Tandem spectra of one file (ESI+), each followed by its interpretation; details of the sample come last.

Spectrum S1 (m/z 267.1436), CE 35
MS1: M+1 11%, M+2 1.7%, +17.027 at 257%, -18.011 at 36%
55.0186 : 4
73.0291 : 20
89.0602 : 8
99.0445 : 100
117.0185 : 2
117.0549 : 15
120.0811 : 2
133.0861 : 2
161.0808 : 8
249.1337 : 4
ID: Peaks explained: 117.0549 C5H9O3+, 99.0445 C5H7O2+, 73.0291 C3H5O2+. Composition C11H23O7+; not identified further. (p = 1.00). Retention 146 s.

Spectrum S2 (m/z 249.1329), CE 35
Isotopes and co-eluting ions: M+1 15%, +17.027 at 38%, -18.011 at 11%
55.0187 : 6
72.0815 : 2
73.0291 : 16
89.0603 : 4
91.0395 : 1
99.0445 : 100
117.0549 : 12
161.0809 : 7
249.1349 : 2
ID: Composition C11H21O6+; not identified further. (p = 0.99). Retention 148 s.

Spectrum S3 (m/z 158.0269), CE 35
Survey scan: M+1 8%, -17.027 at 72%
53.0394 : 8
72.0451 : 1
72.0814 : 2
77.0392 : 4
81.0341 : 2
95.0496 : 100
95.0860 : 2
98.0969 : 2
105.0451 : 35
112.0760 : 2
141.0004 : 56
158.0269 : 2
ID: Composition C6H8NO2S+; not identified further. Likely class: Benzene and substituted derivatives. (p = 1.00). Retention 149 s.

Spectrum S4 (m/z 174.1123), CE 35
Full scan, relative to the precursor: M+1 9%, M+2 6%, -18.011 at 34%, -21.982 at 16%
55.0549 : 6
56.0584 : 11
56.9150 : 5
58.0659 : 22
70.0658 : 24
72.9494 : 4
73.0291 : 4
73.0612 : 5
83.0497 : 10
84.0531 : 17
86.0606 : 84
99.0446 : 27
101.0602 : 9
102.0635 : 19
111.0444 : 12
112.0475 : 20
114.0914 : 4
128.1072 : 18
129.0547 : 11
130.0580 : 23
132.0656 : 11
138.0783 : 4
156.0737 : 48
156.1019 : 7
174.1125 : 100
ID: Composition C8H16NO3+; not identified further. (p = 0.99). Retention 151 s.

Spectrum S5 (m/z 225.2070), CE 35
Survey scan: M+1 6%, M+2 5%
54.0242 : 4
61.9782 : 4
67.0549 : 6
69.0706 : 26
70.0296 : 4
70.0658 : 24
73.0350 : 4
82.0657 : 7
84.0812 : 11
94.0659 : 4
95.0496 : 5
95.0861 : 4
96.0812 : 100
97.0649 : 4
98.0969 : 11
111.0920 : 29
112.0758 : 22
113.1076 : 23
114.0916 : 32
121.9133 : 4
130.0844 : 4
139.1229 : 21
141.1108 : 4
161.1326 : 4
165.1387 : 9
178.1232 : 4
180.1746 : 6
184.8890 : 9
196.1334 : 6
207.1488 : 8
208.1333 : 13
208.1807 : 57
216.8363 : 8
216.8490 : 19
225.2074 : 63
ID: Fragments: 208.1807 C12H22N3+, 113.1076 C6H13N2+, 111.0920 C6H11N2+, 96.0812 C6H10N+, 70.0658 C4H8N+, 69.0706 C5H9+. Composition C12H25N4+; not identified further. (p = 0.93). Retention 172 s.

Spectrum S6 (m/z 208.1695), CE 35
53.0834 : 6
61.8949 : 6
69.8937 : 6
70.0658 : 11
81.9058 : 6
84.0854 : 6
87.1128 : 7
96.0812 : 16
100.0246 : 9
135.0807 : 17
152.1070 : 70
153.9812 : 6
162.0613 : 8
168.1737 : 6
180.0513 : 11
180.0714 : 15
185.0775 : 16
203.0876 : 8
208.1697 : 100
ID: Assigned ions: 152.1070 C9H14NO+, 135.0807 C9H11O+, 96.0812 C6H10N+. Composition C13H22NO+; not identified further. (p = 0.94). Retention 200 s.
Chance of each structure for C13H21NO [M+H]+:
  4-[2-(tert-butylamino)ethyl]-2-methylphenol, Cc1cc(CCNC(C)(C)C)ccc1O 0.16
  4-[3-(tert-butylamino)propyl]phenol, CC(C)(C)NCCCc1ccc(O)cc1 0.03
  something else 0.81

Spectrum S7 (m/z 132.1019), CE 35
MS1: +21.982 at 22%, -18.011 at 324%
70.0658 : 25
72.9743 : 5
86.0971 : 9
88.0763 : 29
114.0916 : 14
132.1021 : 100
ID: Composition C6H14NO2+; not identified further. (p = 1.00). Retention 234 s.

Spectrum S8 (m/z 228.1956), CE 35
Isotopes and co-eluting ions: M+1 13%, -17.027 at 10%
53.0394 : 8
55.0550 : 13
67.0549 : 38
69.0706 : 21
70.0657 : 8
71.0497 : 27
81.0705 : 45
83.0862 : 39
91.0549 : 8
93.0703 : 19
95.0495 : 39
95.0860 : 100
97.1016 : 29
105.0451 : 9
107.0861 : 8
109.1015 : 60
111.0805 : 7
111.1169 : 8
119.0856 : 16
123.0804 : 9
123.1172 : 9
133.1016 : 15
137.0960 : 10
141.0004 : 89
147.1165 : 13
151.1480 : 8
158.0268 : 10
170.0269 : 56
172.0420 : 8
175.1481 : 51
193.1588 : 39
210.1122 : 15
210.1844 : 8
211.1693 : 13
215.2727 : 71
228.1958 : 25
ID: Composition C13H26NO2+; not identified further. (p = 1.00). Retention 252 s.

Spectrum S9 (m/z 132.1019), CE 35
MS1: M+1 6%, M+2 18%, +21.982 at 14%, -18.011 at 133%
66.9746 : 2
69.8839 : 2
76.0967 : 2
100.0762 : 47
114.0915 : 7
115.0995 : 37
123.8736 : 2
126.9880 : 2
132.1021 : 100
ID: Assigned ions: 114.0915 C6H12NO+, 100.0762 C5H10NO+. C6H14NO2+; most likely C6H13NO2 as [M+H]+. No structure assigned. (p = 0.96). Retention 296 s.
Chance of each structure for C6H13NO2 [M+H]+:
  4-ethyl-4-oxidomorpholin-4-ium, CC[N+]1([O-])CCOCC1 0.19
  1-nitrohexane, CCCCCC[N+](=O)[O-] 0.04
  something else 0.77

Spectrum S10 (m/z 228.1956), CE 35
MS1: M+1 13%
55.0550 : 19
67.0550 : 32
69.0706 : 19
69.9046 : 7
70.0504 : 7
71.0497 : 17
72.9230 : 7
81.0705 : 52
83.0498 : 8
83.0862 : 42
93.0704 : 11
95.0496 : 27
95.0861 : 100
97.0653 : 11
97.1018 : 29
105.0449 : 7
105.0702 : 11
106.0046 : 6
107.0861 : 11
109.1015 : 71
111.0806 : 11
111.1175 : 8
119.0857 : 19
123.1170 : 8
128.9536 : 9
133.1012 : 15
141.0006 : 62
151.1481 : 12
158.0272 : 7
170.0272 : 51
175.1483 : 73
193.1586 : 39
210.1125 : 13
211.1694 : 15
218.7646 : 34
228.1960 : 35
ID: Fragment formulas: 193.1586 C13H21O+, 175.1483 C13H19+, 109.1015 C8H13+, 95.0861 C7H11+, 83.0862 C6H11+, 81.0705 C6H9+. Composition C13H26NO2+; not identified further. (p = 1.00). Retention 310 s.

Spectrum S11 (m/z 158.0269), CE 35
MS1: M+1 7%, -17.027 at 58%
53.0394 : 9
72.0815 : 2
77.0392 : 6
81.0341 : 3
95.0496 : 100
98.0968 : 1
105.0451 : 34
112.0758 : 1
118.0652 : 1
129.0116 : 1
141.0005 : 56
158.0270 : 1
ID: [M+H]+, C6H7NO2S, N=S(=O)(O)c1ccccc1, Benzenesulfonamide [level 2]. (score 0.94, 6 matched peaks). Retention 320 s.

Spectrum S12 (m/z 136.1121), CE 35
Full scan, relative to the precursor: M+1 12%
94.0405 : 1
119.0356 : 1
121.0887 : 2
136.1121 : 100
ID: Composition C9H14N+; not identified further. (p = 1.00). Retention 356 s.

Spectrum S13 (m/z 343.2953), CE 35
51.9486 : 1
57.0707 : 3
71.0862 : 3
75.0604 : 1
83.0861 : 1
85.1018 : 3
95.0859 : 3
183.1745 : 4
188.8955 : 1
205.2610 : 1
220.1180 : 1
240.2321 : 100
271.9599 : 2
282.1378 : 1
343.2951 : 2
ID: Level 2: Lauramidopropyl betaine | C19H38N2O3 | [M+H]+ | CCCCCCCCCCCC(=O)NCCC[N+](C)(C)CC(=O)[O-] Chain, branch and double-bond positions are not determined. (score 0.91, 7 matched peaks). Retention 363 s.

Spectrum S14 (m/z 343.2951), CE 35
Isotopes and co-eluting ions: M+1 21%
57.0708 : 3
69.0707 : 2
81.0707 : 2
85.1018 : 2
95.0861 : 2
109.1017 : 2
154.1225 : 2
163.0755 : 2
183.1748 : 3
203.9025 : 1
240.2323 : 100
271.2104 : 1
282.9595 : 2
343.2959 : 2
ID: [M]+, C19H39N2O3, CCCCCCCCCCCC(=O)NCCC[N+](C)(C)CC(=O)O, Lauramidopropyl betaine [level 2] Branching and double-bond position are not determined by this spectrum. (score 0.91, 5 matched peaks). Retention 391 s.

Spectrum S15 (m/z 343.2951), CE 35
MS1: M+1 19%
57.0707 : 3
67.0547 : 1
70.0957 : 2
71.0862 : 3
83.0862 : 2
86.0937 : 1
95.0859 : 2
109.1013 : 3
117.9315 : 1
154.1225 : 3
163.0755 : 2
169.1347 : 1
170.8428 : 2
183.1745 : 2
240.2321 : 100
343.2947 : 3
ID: Assigned ions: 240.2321 C15H30NO+, 109.1013 C8H13+, 95.0859 C7H11+, 71.0862 C5H11+, 67.0547 C5H7+, 57.0707 C4H9+. Level 2: Lauramidopropyl betaine | C19H39N2O3 | [M]+ | CCCCCCCCCCCC(=O)NCCC[N+](C)(C)CC(=O)O Chain isomers are possible. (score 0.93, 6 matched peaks). Retention 423 s.

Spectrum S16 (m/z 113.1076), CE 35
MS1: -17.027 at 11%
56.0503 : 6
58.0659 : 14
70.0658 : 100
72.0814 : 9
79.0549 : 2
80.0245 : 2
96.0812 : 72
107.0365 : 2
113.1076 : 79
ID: Assigned ions: 96.0812 C6H10N+, 72.0814 C4H10N+, 70.0658 C4H8N+, 58.0659 C3H8N+, 56.0503 C3H6N+. C6H13N2+; most likely C6H12N2 as [M+H]+. No structure assigned. (p = 0.96). Retention 470 s.

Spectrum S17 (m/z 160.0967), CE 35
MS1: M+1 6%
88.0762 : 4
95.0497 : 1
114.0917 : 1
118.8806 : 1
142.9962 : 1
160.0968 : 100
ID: Main product ions: 95.0497 C6H7O+, 88.0762 C4H10NO+. C7H14NO3+; most likely C7H13NO3 as [M+H]+. No structure assigned. (p = 0.76). Retention 550 s.

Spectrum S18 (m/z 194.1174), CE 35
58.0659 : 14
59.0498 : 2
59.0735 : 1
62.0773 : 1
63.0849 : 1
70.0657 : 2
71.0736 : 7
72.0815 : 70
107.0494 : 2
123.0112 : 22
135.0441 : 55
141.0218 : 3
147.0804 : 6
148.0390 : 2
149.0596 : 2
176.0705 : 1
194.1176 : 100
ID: Main product ions: 135.0441 C8H7O2+, 72.0815 C4H10N+, 58.0659 C3H8N+. Composition C11H16NO2+; not identified further. (p = 1.00). Retention 579 s.

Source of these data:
Acquired on: Q Exactive
Preparation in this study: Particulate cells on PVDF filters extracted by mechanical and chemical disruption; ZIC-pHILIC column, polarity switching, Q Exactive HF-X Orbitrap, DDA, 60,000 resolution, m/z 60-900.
Method: HILIC positive mode DDA
Run type: pooled QC
This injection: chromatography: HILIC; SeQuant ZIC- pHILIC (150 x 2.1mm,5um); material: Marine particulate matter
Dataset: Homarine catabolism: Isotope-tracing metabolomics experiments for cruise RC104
